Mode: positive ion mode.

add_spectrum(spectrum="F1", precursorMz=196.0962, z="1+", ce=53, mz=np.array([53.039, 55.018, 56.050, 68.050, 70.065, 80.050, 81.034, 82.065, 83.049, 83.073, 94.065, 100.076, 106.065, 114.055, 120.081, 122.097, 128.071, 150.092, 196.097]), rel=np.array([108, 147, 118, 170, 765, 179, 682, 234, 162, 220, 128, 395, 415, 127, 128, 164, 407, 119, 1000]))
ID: C10H14NO3+; most likely C10H13NO3 as [M+H]+. No structure assigned. Eluted at 91 s.
Peaks:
  53.039 = C4H5+
  55.018 = C3H3O+
  56.050 = C3H6N+
  68.050 = C4H6N+
  70.065 = C4H8N+
  80.050 = C5H6N+
  81.034 = C5H5O+
  82.065 = C5H8N+
  83.049 = C5H7O+
  94.065 = C6H8N+
  100.076 = C5H10NO+
  106.065 = C7H8N+
  114.055 = C5H8NO2+
  120.081 = C8H10N+
  122.097 = C8H12N+
  128.071 = C6H10NO2+
  150.092 = C9H12NO+
  196.097 = C10H14NO3+ (precursor)

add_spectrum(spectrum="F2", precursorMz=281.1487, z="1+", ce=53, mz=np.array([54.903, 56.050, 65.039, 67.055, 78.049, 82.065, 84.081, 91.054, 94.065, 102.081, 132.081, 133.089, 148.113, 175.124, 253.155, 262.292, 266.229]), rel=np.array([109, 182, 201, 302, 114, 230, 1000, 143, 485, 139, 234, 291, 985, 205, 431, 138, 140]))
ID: The ion is best explained as C14H21N2O4+. Eluted at 150 s.
Peaks:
  56.050 = C3H6N+
  65.039 = C5H5+
  67.055 = C5H7+
  82.065 = C5H8N+
  84.081 = C5H10N+
  91.054 = C7H7+
  94.065 = C6H8N+
  132.081 = C9H10N+
  148.113 = C10H14N+
  175.124 = C11H15N2+
  253.155 = C13H21N2O3+

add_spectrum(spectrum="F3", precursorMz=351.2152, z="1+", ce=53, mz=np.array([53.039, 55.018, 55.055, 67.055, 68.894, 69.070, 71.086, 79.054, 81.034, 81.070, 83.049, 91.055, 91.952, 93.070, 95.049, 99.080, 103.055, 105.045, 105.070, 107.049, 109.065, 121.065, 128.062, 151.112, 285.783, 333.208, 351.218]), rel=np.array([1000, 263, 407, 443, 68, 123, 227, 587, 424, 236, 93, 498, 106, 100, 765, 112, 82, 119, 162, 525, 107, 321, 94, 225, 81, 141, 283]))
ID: The ion is C20H31O5+. Eluted at 91 s.
Peaks:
  53.039 = C4H5+
  55.018 = C3H3O+
  55.055 = C4H7+
  67.055 = C5H7+
  69.070 = C5H9+
  71.086 = C5H11+
  79.054 = C6H7+
  81.034 = C5H5O+
  81.070 = C6H9+
  83.049 = C5H7O+
  91.055 = C7H7+
  93.070 = C7H9+
  95.049 = C6H7O+
  99.080 = C6H11O+
  103.055 = C8H7+
  105.070 = C8H9+
  107.049 = C7H7O+
  109.065 = C7H9O+
  121.065 = C8H9O+
  151.112 = C10H15O+
  333.208 = C20H29O4+
  351.218 = C20H31O5+ (precursor)

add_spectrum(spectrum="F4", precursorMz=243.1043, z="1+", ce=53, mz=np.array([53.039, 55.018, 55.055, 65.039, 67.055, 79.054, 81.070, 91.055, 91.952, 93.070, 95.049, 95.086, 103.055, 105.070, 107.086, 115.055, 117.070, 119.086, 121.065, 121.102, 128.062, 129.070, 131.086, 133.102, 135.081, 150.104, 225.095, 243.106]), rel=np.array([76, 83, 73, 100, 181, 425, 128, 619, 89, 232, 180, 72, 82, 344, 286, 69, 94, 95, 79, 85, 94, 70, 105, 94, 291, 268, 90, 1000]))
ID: The ion is C12H19O3S+. Eluted at 60 s.
Peaks:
  53.039 = C4H5+
  55.018 = C3H3O+
  55.055 = C4H7+
  65.039 = C5H5+
  67.055 = C5H7+
  79.054 = C6H7+
  81.070 = C6H9+
  91.055 = C7H7+
  93.070 = C7H9+
  95.049 = C6H7O+
  95.086 = C7H11+
  103.055 = C8H7+
  105.070 = C8H9+
  107.086 = C8H11+
  115.055 = C9H7+
  117.070 = C9H9+
  119.086 = C9H11+
  121.065 = C8H9O+
  121.102 = C9H13+
  128.062 = C10H8+•
  129.070 = C10H9+
  131.086 = C10H11+
  133.102 = C10H13+
  135.081 = C9H11O+
  150.104 = C10H14O+•
  225.095 = C12H17O2S+
  243.106 = C12H19O3S+ (precursor)

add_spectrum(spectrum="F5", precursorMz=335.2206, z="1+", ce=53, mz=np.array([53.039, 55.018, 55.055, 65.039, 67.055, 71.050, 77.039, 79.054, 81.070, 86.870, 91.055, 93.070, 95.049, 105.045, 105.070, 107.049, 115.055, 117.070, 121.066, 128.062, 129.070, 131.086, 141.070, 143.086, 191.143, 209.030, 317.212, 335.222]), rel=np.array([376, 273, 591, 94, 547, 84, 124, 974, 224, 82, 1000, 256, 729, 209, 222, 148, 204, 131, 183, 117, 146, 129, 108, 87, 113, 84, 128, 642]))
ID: The ion is C20H31O4+. Eluted at 61 s.
Peaks:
  53.039 = C4H5+
  55.018 = C3H3O+
  55.055 = C4H7+
  65.039 = C5H5+
  67.055 = C5H7+
  71.050 = C4H7O+
  77.039 = C6H5+
  79.054 = C6H7+
  81.070 = C6H9+
  91.055 = C7H7+
  93.070 = C7H9+
  95.049 = C6H7O+
  105.070 = C8H9+
  107.049 = C7H7O+
  115.055 = C9H7+
  117.070 = C9H9+
  121.066 = C8H9O+
  128.062 = C10H8+•
  129.070 = C10H9+
  131.086 = C10H11+
  141.070 = C11H9+
  143.086 = C11H11+
  191.143 = C13H19O+
  317.212 = C20H29O3+
  335.222 = C20H31O4+ (precursor)

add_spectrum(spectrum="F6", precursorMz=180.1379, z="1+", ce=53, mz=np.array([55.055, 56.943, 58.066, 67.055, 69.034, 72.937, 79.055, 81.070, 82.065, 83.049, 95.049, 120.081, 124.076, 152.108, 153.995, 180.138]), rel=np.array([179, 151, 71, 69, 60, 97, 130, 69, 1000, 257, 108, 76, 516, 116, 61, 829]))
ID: The ion is C11H18NO+. Eluted at 61 s.
Peaks:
  55.055 = C4H7+
  58.066 = C3H8N+
  67.055 = C5H7+
  69.034 = C4H5O+
  79.055 = C6H7+
  81.070 = C6H9+
  82.065 = C5H8N+
  83.049 = C5H7O+
  95.049 = C6H7O+
  120.081 = C8H10N+
  124.076 = C7H10NO+
  152.108 = C9H14NO+
  180.138 = C11H18NO+ (precursor)

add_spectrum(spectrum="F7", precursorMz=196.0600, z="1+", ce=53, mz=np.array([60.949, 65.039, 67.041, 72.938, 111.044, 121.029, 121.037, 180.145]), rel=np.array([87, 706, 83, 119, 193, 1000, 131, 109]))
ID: The ion is C9H10NO4+. Eluted at 221 s.
Peaks:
  65.039 = C5H5+
  111.044 = C6H7O2+
  121.029 = C7H5O2+

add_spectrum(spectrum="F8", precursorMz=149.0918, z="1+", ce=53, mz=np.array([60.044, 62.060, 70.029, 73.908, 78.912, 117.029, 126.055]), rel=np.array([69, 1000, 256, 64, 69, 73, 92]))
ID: The ion is C5H13N2O3+. Eluted at 224 s.
Peaks:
  60.044 = C2H6NO+
  62.060 = C2H8NO+
  70.029 = C3H4NO+
Ranked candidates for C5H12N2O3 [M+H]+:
  0.08 O-(2-Aminoethyl)-serine, NCCOCC(N)C(=O)O
  0.04 3-(2-hydroxyethyl)-1-methoxy-1-methylurea, CON(C)C(=O)NCCO
  0.03 1,3-bis(2-hydroxyethyl)urea, O=C(NCCO)NCCO
  0.85 other

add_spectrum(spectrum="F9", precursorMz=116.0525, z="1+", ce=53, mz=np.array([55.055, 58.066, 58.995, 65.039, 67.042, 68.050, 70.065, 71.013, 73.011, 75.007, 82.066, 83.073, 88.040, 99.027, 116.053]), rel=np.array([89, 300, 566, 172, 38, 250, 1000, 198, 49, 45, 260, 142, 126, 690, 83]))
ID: The ion is C5H10NS+. Eluted at 179 s.
Peaks:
  55.055 = C4H7+
  58.066 = C3H8N+
  58.995 = C2H3S+
  65.039 = C5H5+
  68.050 = C4H6N+
  70.065 = C4H8N+
  73.011 = C3H5S+
  82.066 = C5H8N+
  99.027 = C5H7S+
  116.053 = C5H10NS+ (precursor)

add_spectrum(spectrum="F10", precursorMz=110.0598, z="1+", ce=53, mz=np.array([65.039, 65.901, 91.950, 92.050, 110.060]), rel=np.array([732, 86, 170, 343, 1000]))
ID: The ion is C6H8NO+. Possibly formed in the source. Eluted at 150 s.
Peaks:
  65.039 = C5H5+
  92.050 = C6H6N+
  110.060 = C6H8NO+ (precursor)

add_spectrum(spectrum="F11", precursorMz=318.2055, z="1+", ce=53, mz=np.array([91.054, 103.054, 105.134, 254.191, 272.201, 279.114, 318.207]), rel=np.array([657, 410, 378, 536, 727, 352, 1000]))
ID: The ion is C19H28NO3+. Eluted at 63 s.
Peaks:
  91.054 = C7H7+
  103.054 = C8H7+
  254.191 = C18H24N+
  272.201 = C18H26NO+
  318.207 = C19H28NO3+ (precursor)

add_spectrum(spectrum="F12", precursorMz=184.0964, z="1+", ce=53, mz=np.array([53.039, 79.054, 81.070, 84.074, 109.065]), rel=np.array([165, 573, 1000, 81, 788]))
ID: The ion is C9H14NO3+. Eluted at 88 s.
Peaks:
  53.039 = C4H5+
  79.054 = C6H7+
  81.070 = C6H9+
  109.065 = C7H9O+

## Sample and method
Source: Rattus norvegicus
Instrument: Thermo Q Exactive Orbitrap
Study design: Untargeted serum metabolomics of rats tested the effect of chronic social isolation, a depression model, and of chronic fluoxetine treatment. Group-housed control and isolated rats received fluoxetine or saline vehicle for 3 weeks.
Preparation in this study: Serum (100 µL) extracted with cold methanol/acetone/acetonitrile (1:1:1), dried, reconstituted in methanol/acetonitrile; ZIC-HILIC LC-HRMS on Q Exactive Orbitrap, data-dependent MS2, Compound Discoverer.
Time: 3 weeks treatment
Material: serum
Health: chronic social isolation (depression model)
Treatment: vehicle (saline)
Data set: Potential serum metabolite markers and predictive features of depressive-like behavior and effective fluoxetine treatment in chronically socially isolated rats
